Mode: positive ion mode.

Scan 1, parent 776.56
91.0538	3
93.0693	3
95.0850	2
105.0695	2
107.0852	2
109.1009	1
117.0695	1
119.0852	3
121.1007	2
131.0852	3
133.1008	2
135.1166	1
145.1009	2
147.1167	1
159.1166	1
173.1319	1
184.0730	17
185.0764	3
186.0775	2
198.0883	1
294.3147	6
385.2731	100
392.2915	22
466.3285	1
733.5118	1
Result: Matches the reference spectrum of PE O-40:7: C45H78NO7P, ion [M+H]+. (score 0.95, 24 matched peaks). Retention time: 58.4 min.
Fragment ions: 733.5118: C43H74O7P+ (C2H5N lost) | 385.2731: C25H37O3+ | 294.3147: C20H40N+ | 184.0730: C5H15NO4P+ | 173.1319: C13H17+ | 159.1166: C12H15+ | 147.1167: C11H15+ | 145.1009: C11H13+ | 135.1166: C10H15+ | 133.1008: C10H13+ | 131.0852: C10H11+ | 121.1007: C9H13+ | 119.0852: C9H11+ | 117.0695: C9H9+ | 109.1009: C8H13+ | 107.0852: C8H11+ | 105.0695: C8H9+ | 95.0850: C7H11+ | 93.0693: C7H9+ | 91.0538: C7H7+

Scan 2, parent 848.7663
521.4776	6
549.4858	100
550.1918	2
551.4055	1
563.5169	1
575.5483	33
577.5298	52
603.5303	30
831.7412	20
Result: triacylglycerol; TG 50:2; C53H98O6; [M+NH4]+. Retention time: 71.3 min.
Fragment ions: 831.7412: C53H99O6+ (NH3 lost) | 603.5303: C39H71O4+ | 549.4858: C35H65O4+

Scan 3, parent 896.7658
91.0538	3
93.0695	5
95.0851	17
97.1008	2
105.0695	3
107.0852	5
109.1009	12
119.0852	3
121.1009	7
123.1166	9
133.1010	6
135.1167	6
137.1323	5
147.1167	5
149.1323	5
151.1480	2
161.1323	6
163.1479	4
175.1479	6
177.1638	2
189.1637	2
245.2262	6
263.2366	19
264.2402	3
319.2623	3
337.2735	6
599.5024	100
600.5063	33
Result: [M+NH4]+ of TG 54:6, C57H98O6 (rule-based lipid annotation). Retention time: 70.1 min.
Fragment ions: 599.5024: C39H67O4+ | 337.2735: C21H37O3+ | 263.2366: C18H31O+ | 245.2262: C18H29+ | 175.1479: C13H19+ | 163.1479: C12H19+ | 161.1323: C12H17+ | 149.1323: C11H17+ | 147.1167: C11H15+ | 137.1323: C10H17+ | 135.1167: C10H15+ | 133.1010: C10H13+ | 123.1166: C9H15+ | 121.1009: C9H13+ | 109.1009: C8H13+ | 107.0852: C8H11+ | 95.0851: C7H11+ | 93.0695: C7H9+

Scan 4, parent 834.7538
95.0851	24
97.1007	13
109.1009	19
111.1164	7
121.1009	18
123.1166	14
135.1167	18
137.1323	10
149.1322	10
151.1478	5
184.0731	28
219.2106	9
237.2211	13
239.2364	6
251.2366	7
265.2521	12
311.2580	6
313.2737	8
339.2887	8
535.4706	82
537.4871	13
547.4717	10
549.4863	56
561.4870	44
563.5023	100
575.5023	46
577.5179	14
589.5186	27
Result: Level 3: TG 49:2 | C52H96O6 | [M+NH4]+. Retention time: 71.0 min.
Fragment ions: 589.5186: C38H69O4+ | 577.5179: C37H69O4+ | 575.5023: C37H67O4+ | 563.5023: C36H67O4+ | 561.4870: C36H65O4+ | 549.4863: C35H65O4+ | 547.4717: C35H63O4+ | 537.4871: C34H65O4+ | 535.4706: C34H63O4+ | 339.2887: C21H39O3+ | 313.2737: C19H37O3+ | 311.2580: C19H35O3+ | 265.2521: C18H33O+ | 251.2366: C17H31O+ | 239.2364: C16H31O+ | 237.2211: C16H29O+ | 219.2106: C16H27+ | 151.1478: C11H19+ | 149.1322: C11H17+ | 137.1323: C10H17+ | 135.1167: C10H15+ | 123.1166: C9H15+ | 121.1009: C9H13+ | 111.1164: C8H15+ | 109.1009: C8H13+ | 97.1007: C7H13+ | 95.0851: C7H11+

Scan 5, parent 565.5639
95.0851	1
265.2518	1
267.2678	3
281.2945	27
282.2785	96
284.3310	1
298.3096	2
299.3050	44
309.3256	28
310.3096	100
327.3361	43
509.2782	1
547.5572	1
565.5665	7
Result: Unknown. Retention time: 61.0 min.

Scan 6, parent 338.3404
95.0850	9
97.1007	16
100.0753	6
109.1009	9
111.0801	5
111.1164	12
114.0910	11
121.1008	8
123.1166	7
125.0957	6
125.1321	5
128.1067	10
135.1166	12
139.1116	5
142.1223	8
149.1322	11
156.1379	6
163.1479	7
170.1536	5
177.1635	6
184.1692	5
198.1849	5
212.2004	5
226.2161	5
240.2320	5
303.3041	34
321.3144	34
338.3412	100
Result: Lipid FA 22:1 amide (C22H43NO, [M+H]+), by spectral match. (fatty acid amide). Retention time: 36.1 min.
Fragment ions: 338.3412: C22H44NO+ (precursor) | 321.3144: C22H41O+ (NH3 lost) | 303.3041: C22H39+ (H2O + NH3 lost) | 240.2320: C15H30NO+ (C7H14 lost) | 226.2161: C14H28NO+ | 212.2004: C13H26NO+ | 198.1849: C12H24NO+ | 184.1692: C11H22NO+ | 177.1635: C13H21+ | 170.1536: C10H20NO+ | 163.1479: C12H19+ | 156.1379: C9H18NO+ | 149.1322: C11H17+ | 142.1223: C8H16NO+ | 139.1116: C9H15O+ | 135.1166: C10H15+ | 128.1067: C7H14NO+ | 125.1321: C9H17+ | 123.1166: C9H15+ | 121.1008: C9H13+ | 114.0910: C6H12NO+ | 111.1164: C8H15+ | 109.1009: C8H13+ | 97.1007: C7H13+

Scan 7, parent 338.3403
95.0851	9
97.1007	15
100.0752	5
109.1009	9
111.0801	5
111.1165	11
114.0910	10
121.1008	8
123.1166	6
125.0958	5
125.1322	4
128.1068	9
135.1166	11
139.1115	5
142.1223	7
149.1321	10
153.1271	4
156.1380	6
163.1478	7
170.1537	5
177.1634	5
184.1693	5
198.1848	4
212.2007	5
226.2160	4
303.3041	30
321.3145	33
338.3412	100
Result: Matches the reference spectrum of FA 22:1 amide: C22H43NO, ion [M+H]+. Retention time: 35.1 min.
Fragment ions: 338.3412: C22H44NO+ (precursor) | 321.3145: C22H41O+ (NH3 lost) | 303.3041: C22H39+ (H2O + NH3 lost) | 226.2160: C14H28NO+ | 212.2007: C13H26NO+ | 198.1848: C12H24NO+ | 184.1693: C11H22NO+ | 177.1634: C13H21+ | 170.1537: C10H20NO+ | 163.1478: C12H19+ | 156.1380: C9H18NO+ | 153.1271: C10H17O+ | 149.1321: C11H17+ | 142.1223: C8H16NO+ | 139.1115: C9H15O+ | 135.1166: C10H15+ | 128.1068: C7H14NO+ | 125.1322: C9H17+ | 123.1166: C9H15+ | 121.1008: C9H13+ | 114.0910: C6H12NO+ | 111.1165: C8H15+ | 109.1009: C8H13+ | 97.1007: C7H13+

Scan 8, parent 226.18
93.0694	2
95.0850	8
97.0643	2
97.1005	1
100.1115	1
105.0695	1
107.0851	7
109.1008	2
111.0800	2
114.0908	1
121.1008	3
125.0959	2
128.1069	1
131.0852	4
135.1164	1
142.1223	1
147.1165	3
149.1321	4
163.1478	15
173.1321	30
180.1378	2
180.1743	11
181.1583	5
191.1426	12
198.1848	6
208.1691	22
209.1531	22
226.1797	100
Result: No annotation. Retention time: 26.3 min.

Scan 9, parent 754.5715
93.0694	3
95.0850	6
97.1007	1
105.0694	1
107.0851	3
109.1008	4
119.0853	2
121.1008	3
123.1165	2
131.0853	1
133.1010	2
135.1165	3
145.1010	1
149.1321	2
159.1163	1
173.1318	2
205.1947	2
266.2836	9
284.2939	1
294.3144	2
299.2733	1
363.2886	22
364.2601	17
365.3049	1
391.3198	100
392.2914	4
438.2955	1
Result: C43H80NO7P, seen as [M+H]+: PE O-38:4. Compound class: ether phosphatidylethanolamine. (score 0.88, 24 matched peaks). Retention time: 60.0 min.
Fragment ions: 391.3198: C25H43O3+ | 365.3049: C23H41O3+ | 364.2601: C18H39NO4P+ | 363.2886: C23H39O3+ | 299.2733: C22H35+ | 294.3144: C20H40N+ | 266.2836: C18H36N+ | 205.1947: C15H25+ | 173.1318: C13H17+ | 159.1163: C12H15+ | 149.1321: C11H17+ | 145.1010: C11H13+ | 135.1165: C10H15+ | 133.1010: C10H13+ | 131.0853: C10H11+ | 123.1165: C9H15+ | 121.1008: C9H13+ | 119.0853: C9H11+ | 109.1008: C8H13+ | 107.0851: C8H11+ | 105.0694: C8H9+ | 97.1007: C7H13+ | 95.0850: C7H11+ | 93.0694: C7H9+

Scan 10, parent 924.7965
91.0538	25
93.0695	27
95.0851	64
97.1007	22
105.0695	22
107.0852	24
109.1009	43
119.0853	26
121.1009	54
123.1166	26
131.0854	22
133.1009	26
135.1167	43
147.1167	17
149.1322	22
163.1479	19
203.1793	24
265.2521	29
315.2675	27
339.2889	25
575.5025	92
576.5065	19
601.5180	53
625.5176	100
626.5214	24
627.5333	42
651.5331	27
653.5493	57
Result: Level 3: TG 56:6 | C59H102O6 | [M+NH4]+. Sum composition; the individual chains are not resolved. Retention time: 71.1 min.
Fragment ions: 653.5493: C43H73O4+ | 651.5331: C43H71O4+ | 627.5333: C41H71O4+ | 625.5176: C41H69O4+ | 601.5180: C39H69O4+ | 575.5025: C37H67O4+ | 339.2889: C21H39O3+ | 315.2675: C22H35O+ | 265.2521: C18H33O+ | 203.1793: C15H23+ | 163.1479: C12H19+ | 149.1322: C11H17+ | 147.1167: C11H15+ | 135.1167: C10H15+ | 133.1009: C10H13+ | 131.0854: C10H11+ | 123.1166: C9H15+ | 121.1009: C9H13+ | 119.0853: C9H11+ | 109.1009: C8H13+ | 107.0852: C8H11+ | 105.0695: C8H9+ | 97.1007: C7H13+ | 95.0851: C7H11+ | 93.0695: C7H9+ | 91.0538: C7H7+

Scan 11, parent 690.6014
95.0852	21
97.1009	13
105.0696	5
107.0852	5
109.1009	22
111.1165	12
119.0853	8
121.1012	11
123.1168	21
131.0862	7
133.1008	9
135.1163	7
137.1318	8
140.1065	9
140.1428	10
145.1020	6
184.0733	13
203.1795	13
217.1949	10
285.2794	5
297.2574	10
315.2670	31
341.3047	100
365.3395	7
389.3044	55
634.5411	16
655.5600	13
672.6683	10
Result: Level 3: DG 18:0_22:4 | C43H76O5 | [M+NH4]+. Retention time: 64.1 min.
Fragment ions: 634.5411: C39H72NO5+ (C4H8 lost) | 389.3044: C25H41O3+ | 365.3395: C24H45O2+ | 341.3047: C21H41O3+ | 315.2670: C22H35O+ | 297.2574: C22H33+ | 285.2794: C18H37O2+ | 217.1949: C16H25+ | 203.1795: C15H23+ | 140.1428: C9H18N+ | 140.1065: C8H14NO+ | 137.1318: C10H17+ | 135.1163: C10H15+ | 133.1008: C10H13+ | 123.1168: C9H15+ | 121.1012: C9H13+ | 119.0853: C9H11+ | 111.1165: C8H15+ | 109.1009: C8H13+ | 107.0852: C8H11+ | 105.0696: C8H9+ | 97.1009: C7H13+ | 95.0852: C7H11+

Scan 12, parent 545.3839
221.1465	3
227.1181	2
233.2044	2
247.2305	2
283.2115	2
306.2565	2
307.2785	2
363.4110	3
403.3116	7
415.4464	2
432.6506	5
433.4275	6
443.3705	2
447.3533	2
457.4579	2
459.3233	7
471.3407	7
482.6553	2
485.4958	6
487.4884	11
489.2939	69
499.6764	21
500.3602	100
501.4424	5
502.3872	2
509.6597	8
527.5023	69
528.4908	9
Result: No confident match or formula. Retention time: 40.4 min.

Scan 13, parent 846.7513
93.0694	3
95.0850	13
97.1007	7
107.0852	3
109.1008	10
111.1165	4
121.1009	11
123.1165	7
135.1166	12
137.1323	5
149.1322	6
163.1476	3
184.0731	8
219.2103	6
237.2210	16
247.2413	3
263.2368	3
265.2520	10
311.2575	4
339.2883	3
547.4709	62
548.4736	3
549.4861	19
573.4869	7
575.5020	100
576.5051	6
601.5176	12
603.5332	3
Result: Lipid: TG 50:3 (C53H96O6, [M+NH4]+). Retention time: 70.6 min.
Fragment ions: 601.5176: C39H69O4+ | 575.5020: C37H67O4+ | 573.4869: C37H65O4+ | 549.4861: C35H65O4+ | 547.4709: C35H63O4+ | 311.2575: C19H35O3+ | 265.2520: C18H33O+ | 237.2210: C16H29O+ | 219.2103: C16H27+ | 149.1322: C11H17+ | 137.1323: C10H17+ | 135.1166: C10H15+ | 123.1165: C9H15+ | 121.1009: C9H13+ | 109.1008: C8H13+ | 97.1007: C7H13+ | 95.0850: C7H11+

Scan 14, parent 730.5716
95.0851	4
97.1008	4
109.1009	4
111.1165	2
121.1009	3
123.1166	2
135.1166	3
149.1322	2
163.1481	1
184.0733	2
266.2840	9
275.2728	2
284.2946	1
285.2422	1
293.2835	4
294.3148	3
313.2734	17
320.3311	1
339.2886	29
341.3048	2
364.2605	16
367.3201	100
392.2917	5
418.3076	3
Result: C41H80NO7P, seen as [M+H]+: PE O-36:2. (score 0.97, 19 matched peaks). Retention time: 60.8 min.
Fragment ions: 418.3076: C22H45NO4P+ | 367.3201: C23H43O3+ | 341.3048: C21H41O3+ | 339.2886: C21H39O3+ | 313.2734: C19H37O3+ | 294.3148: C20H40N+ | 293.2835: C20H37O+ | 284.2946: C18H38NO+ | 275.2728: C20H35+ | 266.2840: C18H36N+ | 184.0733: C5H15NO4P+ | 163.1481: C12H19+ | 149.1322: C11H17+ | 135.1166: C10H15+ | 123.1166: C9H15+ | 121.1009: C9H13+ | 111.1165: C8H15+ | 109.1009: C8H13+ | 97.1008: C7H13+ | 95.0851: C7H11+

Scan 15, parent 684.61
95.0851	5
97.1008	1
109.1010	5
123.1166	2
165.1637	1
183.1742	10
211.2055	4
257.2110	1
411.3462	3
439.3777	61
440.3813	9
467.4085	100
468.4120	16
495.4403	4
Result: Lipid: TG 38:0 (C41H78O6, [M+NH4]+). Retention time: 66.8 min.
Fragment ions: 495.4403: C31H59O4+ | 467.4085: C29H55O4+ | 439.3777: C27H51O4+ | 211.2055: C14H27O+ | 183.1742: C12H23O+ | 109.1010: C8H13+ | 95.0851: C7H11+

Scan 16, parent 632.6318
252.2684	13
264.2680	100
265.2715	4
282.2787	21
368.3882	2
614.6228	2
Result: ceramide; Cer 18:1;O2/24:0; C42H83NO3; [M+H-H2O]+. Retention time: 66.5 min.
Fragment ions: 282.2787: C18H36NO+ | 264.2680: C18H34N+ | 252.2684: C17H34N+

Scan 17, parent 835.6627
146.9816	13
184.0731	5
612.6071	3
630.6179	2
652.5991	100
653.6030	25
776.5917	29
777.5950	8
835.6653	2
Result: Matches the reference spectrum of SM 42:2;O2: C47H93N2O6P, ion [M+Na]+. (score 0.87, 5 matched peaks). Retention time: 61.2 min.
Fragment ions: 835.6653: C47H93N2NaO6P+ (precursor) | 776.5917: C44H84NNaO6P+ (C3H9N lost)

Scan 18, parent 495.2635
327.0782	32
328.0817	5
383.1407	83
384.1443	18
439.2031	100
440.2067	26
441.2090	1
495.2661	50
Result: [M+H]+, C30H39O4P, CC(C)(C)c1ccccc1OP(=O)(Oc1ccccc1C(C)(C)C)Oc1ccccc1C(C)(C)C, Tris(tert-butylphenyl) phosphate [level 2]. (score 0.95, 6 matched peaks). Retention time: 59.2 min.
Fragment ions: 495.2661: C30H40O4P+ (precursor) | 439.2031: C26H32O4P+ (C4H8 lost) | 383.1407: C22H24O4P+ | 327.0782: C18H16O4P+

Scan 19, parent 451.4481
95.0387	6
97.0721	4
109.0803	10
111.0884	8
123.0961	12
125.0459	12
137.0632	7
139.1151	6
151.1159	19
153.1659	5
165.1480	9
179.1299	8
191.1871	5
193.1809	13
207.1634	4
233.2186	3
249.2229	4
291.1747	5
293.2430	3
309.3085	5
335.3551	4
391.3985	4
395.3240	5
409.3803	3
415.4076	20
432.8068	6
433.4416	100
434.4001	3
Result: Not annotated. Retention time: 48.2 min.

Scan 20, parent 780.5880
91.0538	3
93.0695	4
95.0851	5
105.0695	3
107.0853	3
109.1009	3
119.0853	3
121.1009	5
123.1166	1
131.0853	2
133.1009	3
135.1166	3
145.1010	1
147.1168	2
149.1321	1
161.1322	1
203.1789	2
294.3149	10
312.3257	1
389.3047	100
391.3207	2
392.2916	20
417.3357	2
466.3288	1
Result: [M+H]+ of PE O-40:5, C45H82NO7P; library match, given at the level the spectrum supports. Class: ether phosphatidylethanolamine. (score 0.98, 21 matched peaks). Retention time: 61.1 min.
Fragment ions: 466.3288: C23H49NO6P+ | 389.3047: C25H41O3+ | 312.3257: C20H42NO+ | 294.3149: C20H40N+ | 203.1789: C15H23+ | 161.1322: C12H17+ | 149.1321: C11H17+ | 147.1168: C11H15+ | 145.1010: C11H13+ | 135.1166: C10H15+ | 133.1009: C10H13+ | 131.0853: C10H11+ | 123.1166: C9H15+ | 121.1009: C9H13+ | 119.0853: C9H11+ | 109.1009: C8H13+ | 107.0853: C8H11+ | 105.0695: C8H9+ | 95.0851: C7H11+ | 93.0695: C7H9+ | 91.0538: C7H7+

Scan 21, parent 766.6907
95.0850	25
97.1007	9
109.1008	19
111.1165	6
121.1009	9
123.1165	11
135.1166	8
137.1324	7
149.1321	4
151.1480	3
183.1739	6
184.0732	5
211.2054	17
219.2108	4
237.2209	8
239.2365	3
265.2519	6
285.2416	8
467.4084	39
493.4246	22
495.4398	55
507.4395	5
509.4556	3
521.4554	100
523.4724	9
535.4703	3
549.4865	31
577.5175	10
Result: Level 3: TG 44:1 | C47H88O6 | [M+NH4]+. Retention time: 69.5 min.
Fragment ions: 577.5175: C37H69O4+ | 549.4865: C35H65O4+ | 523.4724: C33H63O4+ | 521.4554: C33H61O4+ | 507.4395: C32H59O4+ | 495.4398: C31H59O4+ | 493.4246: C31H57O4+ | 467.4084: C29H55O4+ | 285.2416: C17H33O3+ | 265.2519: C18H33O+ | 237.2209: C16H29O+ | 211.2054: C14H27O+ | 183.1739: C12H23O+ | 137.1324: C10H17+ | 135.1166: C10H15+ | 123.1165: C9H15+ | 121.1009: C9H13+ | 111.1165: C8H15+ | 109.1008: C8H13+ | 97.1007: C7H13+ | 95.0850: C7H11+

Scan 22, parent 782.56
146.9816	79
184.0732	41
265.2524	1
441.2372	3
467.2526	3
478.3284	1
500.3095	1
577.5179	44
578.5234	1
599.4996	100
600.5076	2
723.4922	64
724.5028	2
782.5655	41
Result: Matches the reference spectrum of PC 34:1: C42H82NO8P, ion [M+Na]+. Compound class: phosphatidylcholine. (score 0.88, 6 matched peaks). Retention time: 55.5 min.
Fragment ions: 782.5655: C42H82NNaO8P+ (precursor) | 723.4922: C39H73NaO8P+ (C3H9N lost) | 146.9816: C2H5NaO4P+

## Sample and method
Sample origin: Homo sapiens
Instrument: LTQ Orbitrap Velos
Sample: method: lipidomics, positive mode, HSS T3 column, LTQ Orbitrap Velos; time: 48 h; extract: MPLEx chloroform phase (lipids); treatment: icMERS-CoV infection; material: primary human microvascular endothelial cells
Project: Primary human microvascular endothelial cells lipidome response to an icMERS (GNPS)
